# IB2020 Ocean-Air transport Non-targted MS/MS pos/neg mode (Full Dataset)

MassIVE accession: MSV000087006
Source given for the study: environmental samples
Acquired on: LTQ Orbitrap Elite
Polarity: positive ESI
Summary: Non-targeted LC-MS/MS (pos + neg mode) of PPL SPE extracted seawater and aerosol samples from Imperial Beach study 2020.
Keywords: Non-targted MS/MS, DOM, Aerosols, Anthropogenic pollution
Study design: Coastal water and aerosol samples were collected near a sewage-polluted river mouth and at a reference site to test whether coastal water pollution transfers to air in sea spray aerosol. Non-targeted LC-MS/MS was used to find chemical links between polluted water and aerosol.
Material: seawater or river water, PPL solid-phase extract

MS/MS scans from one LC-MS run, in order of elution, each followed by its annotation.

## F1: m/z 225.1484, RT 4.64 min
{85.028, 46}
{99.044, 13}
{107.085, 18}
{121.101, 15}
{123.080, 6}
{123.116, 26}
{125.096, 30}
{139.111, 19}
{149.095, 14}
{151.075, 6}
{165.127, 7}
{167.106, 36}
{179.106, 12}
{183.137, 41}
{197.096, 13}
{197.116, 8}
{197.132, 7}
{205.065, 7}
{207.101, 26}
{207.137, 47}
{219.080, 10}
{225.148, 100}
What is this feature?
Ion formula C13H21O3+; adduct and structure open. Confidence 1.00.
Assigned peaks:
  85.028 = C4H5O2+
  99.044 = C5H7O2+
  107.085 = C8H11+
  121.101 = C9H13+
  123.080 = C8H11O+
  123.116 = C9H15+
  125.096 = C8H13O+
  139.111 = C9H15O+ loss of C4H6O2
  149.095 = C10H13O+ loss of C3H8O2
  151.075 = C9H11O2+ loss of C4H10O
  165.127 = C11H17O+ loss of C2H4O2
  167.106 = C10H15O2+ loss of C3H6O
  179.106 = C11H15O2+ loss of C2H6O
  183.137 = C11H19O2+ loss of C2H2O
  197.116 = C11H17O3+ loss of C2H4
  207.137 = C13H19O2+ loss of H2O
  225.148 = C13H21O3+ (precursor)

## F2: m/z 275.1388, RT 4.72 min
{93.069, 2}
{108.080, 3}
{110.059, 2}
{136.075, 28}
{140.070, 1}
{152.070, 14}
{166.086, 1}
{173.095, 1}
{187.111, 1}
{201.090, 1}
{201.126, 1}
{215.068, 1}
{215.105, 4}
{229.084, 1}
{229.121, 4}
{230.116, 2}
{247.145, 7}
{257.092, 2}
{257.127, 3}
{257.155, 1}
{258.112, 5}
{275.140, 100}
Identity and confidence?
Best ion formula, uncertain: C15H19N2O3+. Confidence 0.63.
Assigned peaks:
  93.069 = C7H9+
  108.080 = C7H10N+
  110.059 = C6H8NO+
  136.075 = C8H10NO+
  140.070 = C7H10NO2+
  152.070 = C8H10NO2+
  166.086 = C9H12NO2+
  173.095 = C12H13O+
  187.111 = C13H15O+ loss of C2H4N2O2
  201.090 = C13H13O2+ loss of C2H6N2O
  201.126 = C14H17O+ loss of CH2N2O2
  215.068 = C13H11O3+ loss of C2H8N2
  215.105 = C14H15O2+ loss of CH4N2O
  229.084 = C14H13O3+ loss of CH6N2
  230.116 = C14H16NO2+ loss of CH3NO
  257.127 = C15H17N2O2+ loss of H2O
  258.112 = C15H16NO3+ loss of NH3
  275.140 = C15H19N2O3+ (precursor)

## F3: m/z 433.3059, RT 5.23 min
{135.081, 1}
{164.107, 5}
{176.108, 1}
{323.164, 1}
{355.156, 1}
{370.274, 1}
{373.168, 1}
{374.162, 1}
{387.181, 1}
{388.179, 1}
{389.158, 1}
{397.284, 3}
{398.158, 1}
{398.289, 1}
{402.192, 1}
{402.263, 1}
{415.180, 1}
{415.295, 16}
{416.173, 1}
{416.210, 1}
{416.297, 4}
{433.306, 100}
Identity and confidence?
Ion formula C25H41N2O4+; adduct and structure open. Confidence 0.96.
Chance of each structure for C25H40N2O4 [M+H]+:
  0.09 CNCC(C=CC(=O)O)CCCC(CCC(N)CCC(C)C=O)Cc1ccc(O)cc1
  0.03 CNC1CC23OC4C(CC2(C)C(C)CCC3C(C)(C)C1=O)C(O)CC1C(=O)NC(C)C14
  0.03 CC1=CC2C=C(C)C(C)C3C(CC(C)C)NC(=O)C23ONCCC(O)C(=O)CC(C)C1 (in silico)
  0.85 not listed
Assigned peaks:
  135.081 = C9H11O+
  164.107 = C10H14NO+
  370.274 = C24H36NO2+ loss of CH5NO2
  397.284 = C25H37N2O2+ loss of 2 H2O
  402.263 = C24H36NO4+ loss of CH5N
  415.295 = C25H39N2O3+ loss of H2O
  433.306 = C25H41N2O4+ (precursor)
